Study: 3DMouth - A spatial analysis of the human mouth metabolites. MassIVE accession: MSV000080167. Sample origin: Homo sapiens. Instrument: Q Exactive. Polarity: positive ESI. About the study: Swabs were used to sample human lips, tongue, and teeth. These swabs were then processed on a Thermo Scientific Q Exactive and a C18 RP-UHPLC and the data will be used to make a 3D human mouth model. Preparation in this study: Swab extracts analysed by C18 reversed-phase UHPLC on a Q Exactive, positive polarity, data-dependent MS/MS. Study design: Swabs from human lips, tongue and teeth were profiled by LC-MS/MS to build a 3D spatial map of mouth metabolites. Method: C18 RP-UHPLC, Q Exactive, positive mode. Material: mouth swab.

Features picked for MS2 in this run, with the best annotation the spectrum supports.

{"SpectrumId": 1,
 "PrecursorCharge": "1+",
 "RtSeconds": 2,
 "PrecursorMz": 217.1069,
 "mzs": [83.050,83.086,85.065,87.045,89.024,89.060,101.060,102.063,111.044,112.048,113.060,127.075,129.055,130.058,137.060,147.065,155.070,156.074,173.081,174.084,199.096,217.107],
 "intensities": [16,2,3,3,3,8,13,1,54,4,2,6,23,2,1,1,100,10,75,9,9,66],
 "ion": ["C5H7O+ loss of C5H10O4","","","","","C4H9O2+ loss of C6H8O3","C5H9O2+ loss of C5H8O3","","C6H7O2+ loss of C4H10O3","","","C7H11O2+ loss of C3H6O3","C6H9O3+ loss of C4H8O2","","","","","","","","C10H15O4+ loss of H2O","C10H17O5+ precursor"]}
The ion is C10H17O5+. Possibly formed in the source. (p = 0.99)

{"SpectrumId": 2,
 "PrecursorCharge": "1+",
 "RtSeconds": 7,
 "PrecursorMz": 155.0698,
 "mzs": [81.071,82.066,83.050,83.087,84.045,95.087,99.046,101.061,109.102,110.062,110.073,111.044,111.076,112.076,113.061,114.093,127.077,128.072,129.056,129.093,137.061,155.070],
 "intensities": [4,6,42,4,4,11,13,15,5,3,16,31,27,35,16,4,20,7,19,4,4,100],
 "ion": ["C6H9+ loss of C2H2O3","","C5H7O+ loss of C3H4O2","C6H11+ loss of C2O3","","","C5H7O2+ loss of C3H4O","C5H9O2+ loss of C3H2O","","","","C6H7O2+ loss of C2H4O","","","C6H9O2+ loss of C2H2O","","C7H11O2+ loss of CO","","C6H9O3+ loss of C2H2","","C8H9O2+ loss of H2O",""]}
The ion is C8H11O3+. Possibly formed in the source. (p = 0.91)

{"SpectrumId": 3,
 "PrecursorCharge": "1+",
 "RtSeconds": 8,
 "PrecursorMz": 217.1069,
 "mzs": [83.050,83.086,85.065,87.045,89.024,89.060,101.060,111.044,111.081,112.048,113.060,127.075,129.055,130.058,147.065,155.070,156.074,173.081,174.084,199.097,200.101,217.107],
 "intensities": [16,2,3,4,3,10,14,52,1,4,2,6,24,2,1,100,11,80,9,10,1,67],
 "ion": ["C5H7O+ loss of C5H10O4","","","","","C4H9O2+ loss of C6H8O3","C5H9O2+ loss of C5H8O3","C6H7O2+ loss of C4H10O3","","","","C7H11O2+ loss of C3H6O3","C6H9O3+ loss of C4H8O2","","","","","","","C10H15O4+ loss of H2O","","C10H17O5+ precursor"]}
The ion is C10H17O5+. Possibly formed in the source. (p = 0.99)

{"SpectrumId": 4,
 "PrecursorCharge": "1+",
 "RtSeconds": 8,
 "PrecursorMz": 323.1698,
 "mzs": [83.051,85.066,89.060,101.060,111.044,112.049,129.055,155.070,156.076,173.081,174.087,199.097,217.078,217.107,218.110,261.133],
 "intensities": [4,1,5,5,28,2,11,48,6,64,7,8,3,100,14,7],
 "ion": ["C5H7O+","","C4H9O2+","C5H9O2+","C6H7O2+","","C6H9O3+ loss of C8H18O5","","","","","","","C10H17O5+ loss of C4H10O3","","C12H21O6+ loss of C2H6O2"]}
The ion is C14H27O8+. Class: Fatty Acyls. (p = 0.98)

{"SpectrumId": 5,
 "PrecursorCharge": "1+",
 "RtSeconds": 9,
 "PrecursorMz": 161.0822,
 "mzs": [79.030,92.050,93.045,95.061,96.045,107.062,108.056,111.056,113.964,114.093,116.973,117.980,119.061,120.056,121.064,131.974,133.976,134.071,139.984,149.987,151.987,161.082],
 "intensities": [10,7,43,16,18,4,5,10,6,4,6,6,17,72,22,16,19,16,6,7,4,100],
 "ion": ["C4H3N2+ loss of C4H6N2","C6H6N+ loss of C2H3N3","C5H5N2+ loss of C3H4N2","C5H7N2+ loss of C3H2N2","","C6H7N2+ loss of C2H2N2","C5H6N3+ loss of C3H3N","","","","","","C7H7N2+ loss of CH2N2","C6H6N3+ loss of C2H3N","","","","C7H8N3+ loss of HCN","","","","C8H9N4+ precursor"]}
Tentative composition C8H9N4+. (p = 0.51)
